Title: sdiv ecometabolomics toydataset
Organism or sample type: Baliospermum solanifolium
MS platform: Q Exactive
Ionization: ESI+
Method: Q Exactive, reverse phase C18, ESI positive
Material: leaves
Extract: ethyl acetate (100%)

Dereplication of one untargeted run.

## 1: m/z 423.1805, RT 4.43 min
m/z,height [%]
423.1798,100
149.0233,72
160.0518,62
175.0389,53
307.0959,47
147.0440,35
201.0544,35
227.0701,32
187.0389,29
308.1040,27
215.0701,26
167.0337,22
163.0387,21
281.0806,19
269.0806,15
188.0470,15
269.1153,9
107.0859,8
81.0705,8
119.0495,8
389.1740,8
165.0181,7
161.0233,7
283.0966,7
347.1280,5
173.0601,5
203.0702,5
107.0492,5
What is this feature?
Likely formula C25H26O6 ([M+H]+, ion C25H27O6+).
Annotated peaks: 81.0705: C6H9+; 107.0492: C7H7O+; 107.0859: C8H11+; 119.0495: C8H7O+; 147.0440: C9H7O2+; 149.0233: C8H5O3+; 160.0518: C10H8O2+•; 161.0233: C9H5O3+; 163.0387: C9H7O3+; 165.0181: C8H5O4+; 167.0337: C8H7O4+; 173.0601: C11H9O2+; 175.0389: C10H7O3+; 187.0389: C11H7O3+; 188.0470: C11H8O3+•; 201.0544: C12H9O3+; 203.0702: C12H11O3+; 215.0701: C13H11O3+; 227.0701: C14H11O3+; 283.0966: C17H15O4+; 347.1280: C22H19O4+ loss of C3H8O2; 423.1798: C25H27O6+ (precursor)

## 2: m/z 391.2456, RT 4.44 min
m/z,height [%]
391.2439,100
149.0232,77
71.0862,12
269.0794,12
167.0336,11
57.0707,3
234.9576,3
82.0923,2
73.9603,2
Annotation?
Unassigned.

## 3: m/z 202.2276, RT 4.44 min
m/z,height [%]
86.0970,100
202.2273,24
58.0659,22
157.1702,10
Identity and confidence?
Ion formula C11H28N3+; adduct and structure open. Class: Organonitrogen compounds.
Ranked candidates for C11H27N3 [M+H]+: 2,6,10-Trimethyl-2,6,10-triazaundecane, CN(C)CCCN(C)CCCN(C)C (0.51); none of these (0.49)
Annotated peaks: 58.0659: C3H8N+; 86.0970: C5H12N+; 157.1702: C9H21N2+ loss of C2H7N; 202.2273: C11H28N3+ (precursor)

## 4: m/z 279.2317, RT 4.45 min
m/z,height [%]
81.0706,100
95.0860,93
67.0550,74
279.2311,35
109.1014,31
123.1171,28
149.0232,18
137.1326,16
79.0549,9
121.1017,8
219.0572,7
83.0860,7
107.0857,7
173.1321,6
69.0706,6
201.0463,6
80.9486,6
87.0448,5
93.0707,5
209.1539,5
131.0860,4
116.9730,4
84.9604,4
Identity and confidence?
Ion formula C18H31O2+; adduct and structure open. Class: Fatty Acyls.
Annotated peaks: 67.0550: C5H7+; 69.0706: C5H9+; 79.0549: C6H7+; 81.0706: C6H9+; 83.0860: C6H11+; 87.0448: C4H7O2+; 93.0707: C7H9+; 95.0860: C7H11+; 107.0857: C8H11+; 109.1014: C8H13+; 121.1017: C9H13+; 123.1171: C9H15+; 137.1326: C10H17+; 209.1539: C13H21O2+ loss of C5H10; 279.2311: C18H31O2+ (precursor)

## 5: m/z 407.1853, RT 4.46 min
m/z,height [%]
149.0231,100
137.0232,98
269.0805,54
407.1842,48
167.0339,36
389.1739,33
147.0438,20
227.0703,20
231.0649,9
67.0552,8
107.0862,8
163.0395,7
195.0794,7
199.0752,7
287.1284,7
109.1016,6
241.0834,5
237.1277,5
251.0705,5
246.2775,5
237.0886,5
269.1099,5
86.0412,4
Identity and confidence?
Ion formula C25H27O5+; adduct and structure open.
Annotated peaks: 67.0552: C5H7+; 107.0862: C8H11+; 109.1016: C8H13+; 137.0232: C7H5O3+; 147.0438: C9H7O2+; 149.0231: C8H5O3+; 163.0395: C9H7O3+; 167.0339: C8H7O4+; 199.0752: C13H11O2+; 227.0703: C14H11O3+; 237.1277: C17H17O+; 251.0705: C16H11O3+; 287.1284: C17H19O4+; 407.1842: C25H27O5+ (precursor)

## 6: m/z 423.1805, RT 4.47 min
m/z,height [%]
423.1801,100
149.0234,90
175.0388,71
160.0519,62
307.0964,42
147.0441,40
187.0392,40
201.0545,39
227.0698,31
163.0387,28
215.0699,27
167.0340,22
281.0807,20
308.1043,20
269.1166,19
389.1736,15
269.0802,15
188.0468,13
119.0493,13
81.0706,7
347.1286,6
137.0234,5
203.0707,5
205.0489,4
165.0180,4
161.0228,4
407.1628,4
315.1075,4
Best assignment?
Likely formula C25H26O6 ([M+H]+, ion C25H27O6+).
Annotated peaks: 81.0706: C6H9+; 119.0493: C8H7O+; 137.0234: C7H5O3+; 147.0441: C9H7O2+; 149.0234: C8H5O3+; 160.0519: C10H8O2+•; 163.0387: C9H7O3+; 165.0180: C8H5O4+; 167.0340: C8H7O4+; 175.0388: C10H7O3+; 187.0392: C11H7O3+; 188.0468: C11H8O3+•; 201.0545: C12H9O3+; 203.0707: C12H11O3+; 307.0964: C19H15O4+; 308.1043: C19H16O4+•; 347.1286: C22H19O4+ loss of C3H8O2; 423.1801: C25H27O6+ (precursor)

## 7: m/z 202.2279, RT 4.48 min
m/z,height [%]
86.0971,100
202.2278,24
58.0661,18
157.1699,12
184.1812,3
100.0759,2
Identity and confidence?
Ion formula C11H28N3+; adduct and structure open. Class: Organonitrogen compounds.
Ranked candidates for C11H27N3 [M+H]+: 2,6,10-Trimethyl-2,6,10-triazaundecane, CN(C)CCCN(C)CCCN(C)C (0.51); none of these (0.49)
Annotated peaks: 58.0661: C3H8N+; 86.0971: C5H12N+; 157.1699: C9H21N2+ loss of C2H7N; 202.2278: C11H28N3+ (precursor)

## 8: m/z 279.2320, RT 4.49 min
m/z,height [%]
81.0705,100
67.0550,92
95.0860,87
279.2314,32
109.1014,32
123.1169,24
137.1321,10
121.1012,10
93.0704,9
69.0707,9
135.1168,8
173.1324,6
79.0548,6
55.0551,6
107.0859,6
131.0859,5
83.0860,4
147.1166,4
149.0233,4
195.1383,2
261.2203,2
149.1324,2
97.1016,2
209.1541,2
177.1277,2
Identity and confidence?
Ion formula C18H31O2+; adduct and structure open. Class: Fatty Acyls.
Annotated peaks: 55.0551: C4H7+; 67.0550: C5H7+; 69.0707: C5H9+; 79.0548: C6H7+; 81.0705: C6H9+; 83.0860: C6H11+; 93.0704: C7H9+; 95.0860: C7H11+; 107.0859: C8H11+; 109.1014: C8H13+; 121.1012: C9H13+; 123.1169: C9H15+; 131.0859: C10H11+; 135.1168: C10H15+; 137.1321: C10H17+; 147.1166: C11H15+; 279.2314: C18H31O2+ (precursor)

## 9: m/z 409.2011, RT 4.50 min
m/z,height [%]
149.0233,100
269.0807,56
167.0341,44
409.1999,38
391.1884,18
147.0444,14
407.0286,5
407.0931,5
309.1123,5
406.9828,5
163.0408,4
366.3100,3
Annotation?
Likely formula C25H28O5 ([M+H]+, ion C25H29O5+).
Annotated peaks: 147.0444: C9H7O2+; 149.0233: C8H5O3+; 167.0341: C8H7O4+; 269.0807: C16H13O4+; 309.1123: C19H17O4+; 409.1999: C25H29O5+ (precursor)

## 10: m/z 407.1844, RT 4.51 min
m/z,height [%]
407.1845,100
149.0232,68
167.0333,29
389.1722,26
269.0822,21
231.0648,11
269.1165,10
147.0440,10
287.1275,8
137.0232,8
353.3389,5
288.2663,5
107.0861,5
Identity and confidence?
Ion formula C25H27O5+; adduct and structure open.
Annotated peaks: 107.0861: C8H11+; 137.0232: C7H5O3+; 147.0440: C9H7O2+; 149.0232: C8H5O3+; 269.0822: C16H13O4+; 407.1845: C25H27O5+ (precursor)

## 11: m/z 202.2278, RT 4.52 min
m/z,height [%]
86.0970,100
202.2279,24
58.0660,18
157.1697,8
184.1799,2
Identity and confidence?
Ion formula C11H28N3+; adduct and structure open. Class: Organonitrogen compounds.
Ranked candidates for C11H27N3 [M+H]+: 2,6,10-Trimethyl-2,6,10-triazaundecane, CN(C)CCCN(C)CCCN(C)C (0.51); none of these (0.49)
Annotated peaks: 58.0660: C3H8N+; 86.0970: C5H12N+; 157.1697: C9H21N2+ loss of C2H7N; 202.2279: C11H28N3+ (precursor)

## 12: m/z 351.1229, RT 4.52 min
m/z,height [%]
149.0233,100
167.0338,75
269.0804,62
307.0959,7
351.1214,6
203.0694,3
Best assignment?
No annotation.

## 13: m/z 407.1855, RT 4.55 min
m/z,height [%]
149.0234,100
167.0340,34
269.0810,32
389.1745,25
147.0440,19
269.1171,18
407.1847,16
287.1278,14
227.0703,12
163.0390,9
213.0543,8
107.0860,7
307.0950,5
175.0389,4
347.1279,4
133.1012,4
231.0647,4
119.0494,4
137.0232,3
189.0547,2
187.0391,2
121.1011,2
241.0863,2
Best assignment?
Ion formula C25H27O5+; adduct and structure open.
Annotated peaks: 107.0860: C8H11+; 147.0440: C9H7O2+; 149.0234: C8H5O3+; 163.0390: C9H7O3+; 167.0340: C8H7O4+; 175.0389: C10H7O3+; 227.0703: C14H11O3+; 269.0810: C16H13O4+; 287.1278: C17H19O4+; 347.1279: C22H19O4+ loss of C3H8O; 407.1847: C25H27O5+ (precursor)

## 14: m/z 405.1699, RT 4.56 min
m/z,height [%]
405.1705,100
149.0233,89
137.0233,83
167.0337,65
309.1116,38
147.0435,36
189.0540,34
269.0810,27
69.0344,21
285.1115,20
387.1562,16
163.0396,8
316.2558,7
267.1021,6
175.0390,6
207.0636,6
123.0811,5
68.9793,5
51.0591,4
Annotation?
Ion formula C25H25O5+; adduct and structure open.
Annotated peaks: 69.0344: C4H5O+; 123.0811: C8H11O+; 137.0233: C7H5O3+; 149.0233: C8H5O3+; 163.0396: C9H7O3+; 167.0337: C8H7O4+; 175.0390: C10H7O3+; 267.1021: C17H15O3+; 269.0810: C16H13O4+; 405.1705: C25H25O5+ (precursor)

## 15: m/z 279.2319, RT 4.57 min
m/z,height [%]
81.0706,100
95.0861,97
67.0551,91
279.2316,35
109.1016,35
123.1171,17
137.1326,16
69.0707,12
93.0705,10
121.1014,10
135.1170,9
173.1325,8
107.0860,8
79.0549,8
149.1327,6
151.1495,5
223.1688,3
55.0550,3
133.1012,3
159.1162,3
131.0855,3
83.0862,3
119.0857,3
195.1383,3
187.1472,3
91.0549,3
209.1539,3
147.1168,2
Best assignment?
Ion formula C18H31O2+; adduct and structure open. Class: Fatty Acyls.
Annotated peaks: 67.0551: C5H7+; 69.0707: C5H9+; 79.0549: C6H7+; 81.0706: C6H9+; 93.0705: C7H9+; 95.0861: C7H11+; 107.0860: C8H11+; 109.1016: C8H13+; 121.1014: C9H13+; 123.1171: C9H15+; 135.1170: C10H15+; 137.1326: C10H17+; 149.1327: C11H17+; 151.1495: C11H19+; 279.2316: C18H31O2+ (precursor)

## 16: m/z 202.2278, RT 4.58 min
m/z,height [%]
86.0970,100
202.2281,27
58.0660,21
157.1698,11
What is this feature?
Ion formula C11H28N3+; adduct and structure open. Class: Organonitrogen compounds.
Ranked candidates for C11H27N3 [M+H]+: 2,6,10-Trimethyl-2,6,10-triazaundecane, CN(C)CCCN(C)CCCN(C)C (0.51); none of these (0.49)
Annotated peaks: 58.0660: C3H8N+; 86.0970: C5H12N+; 157.1698: C9H21N2+ loss of C2H7N; 202.2281: C11H28N3+ (precursor)

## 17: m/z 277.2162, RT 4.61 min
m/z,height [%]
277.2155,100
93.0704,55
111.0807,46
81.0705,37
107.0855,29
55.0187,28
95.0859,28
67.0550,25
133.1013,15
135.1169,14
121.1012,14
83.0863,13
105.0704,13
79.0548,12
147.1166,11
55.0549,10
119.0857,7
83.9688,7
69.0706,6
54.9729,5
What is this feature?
Unassigned.

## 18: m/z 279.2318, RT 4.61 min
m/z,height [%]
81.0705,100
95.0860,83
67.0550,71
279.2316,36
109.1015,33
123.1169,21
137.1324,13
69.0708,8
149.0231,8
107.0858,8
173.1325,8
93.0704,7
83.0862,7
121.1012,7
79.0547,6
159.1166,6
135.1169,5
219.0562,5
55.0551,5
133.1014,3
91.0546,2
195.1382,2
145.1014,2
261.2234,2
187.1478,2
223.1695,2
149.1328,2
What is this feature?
Ion formula C18H31O2+; adduct and structure open. Class: Fatty Acyls.
Annotated peaks: 55.0551: C4H7+; 67.0550: C5H7+; 69.0708: C5H9+; 79.0547: C6H7+; 81.0705: C6H9+; 83.0862: C6H11+; 93.0704: C7H9+; 95.0860: C7H11+; 107.0858: C8H11+; 109.1015: C8H13+; 121.1012: C9H13+; 123.1169: C9H15+; 135.1169: C10H15+; 137.1324: C10H17+; 279.2316: C18H31O2+ (precursor)

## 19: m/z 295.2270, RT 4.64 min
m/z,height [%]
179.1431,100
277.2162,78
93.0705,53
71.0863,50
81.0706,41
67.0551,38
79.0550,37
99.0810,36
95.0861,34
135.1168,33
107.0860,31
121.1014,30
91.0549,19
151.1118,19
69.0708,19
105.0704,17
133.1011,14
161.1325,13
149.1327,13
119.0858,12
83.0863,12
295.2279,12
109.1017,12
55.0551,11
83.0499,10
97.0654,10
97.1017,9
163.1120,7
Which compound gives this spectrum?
Ion formula C18H31O3+; adduct and structure open. Class: Fatty Acyls.
Annotated peaks: 55.0551: C4H7+; 67.0551: C5H7+; 69.0708: C5H9+; 71.0863: C5H11+; 79.0550: C6H7+; 81.0706: C6H9+; 83.0499: C5H7O+; 83.0863: C6H11+; 91.0549: C7H7+; 93.0705: C7H9+; 95.0861: C7H11+; 97.0654: C6H9O+; 97.1017: C7H13+; 99.0810: C6H11O+; 105.0704: C8H9+; 107.0860: C8H11+; 109.1017: C8H13+; 119.0858: C9H11+; 121.1014: C9H13+; 133.1011: C10H13+; 135.1168: C10H15+; 149.1327: C11H17+; 151.1118: C10H15O+; 161.1325: C12H17+; 163.1120: C11H15O+; 179.1431: C12H19O+; 277.2162: C18H29O2+ loss of H2O; 295.2279: C18H31O3+ (precursor)

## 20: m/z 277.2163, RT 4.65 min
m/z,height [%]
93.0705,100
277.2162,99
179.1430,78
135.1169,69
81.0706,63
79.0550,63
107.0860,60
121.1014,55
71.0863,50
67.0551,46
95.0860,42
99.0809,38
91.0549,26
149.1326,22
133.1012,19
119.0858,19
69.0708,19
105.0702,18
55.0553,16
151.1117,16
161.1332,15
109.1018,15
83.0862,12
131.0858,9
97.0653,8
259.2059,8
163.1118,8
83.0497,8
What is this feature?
Ion formula C18H29O2+; adduct and structure open.
Annotated peaks: 55.0553: C4H7+; 67.0551: C5H7+; 69.0708: C5H9+; 71.0863: C5H11+; 79.0550: C6H7+; 81.0706: C6H9+; 83.0497: C5H7O+; 83.0862: C6H11+; 91.0549: C7H7+; 93.0705: C7H9+; 95.0860: C7H11+; 97.0653: C6H9O+; 99.0809: C6H11O+; 105.0702: C8H9+; 107.0860: C8H11+; 109.1018: C8H13+; 119.0858: C9H11+; 121.1014: C9H13+; 131.0858: C10H11+; 133.1012: C10H13+; 135.1169: C10H15+; 149.1326: C11H17+; 151.1117: C10H15O+; 161.1332: C12H17+; 163.1118: C11H15O+; 179.1430: C12H19O+ loss of C6H10O; 259.2059: C18H27O+ loss of H2O; 277.2162: C18H29O2+ (precursor)
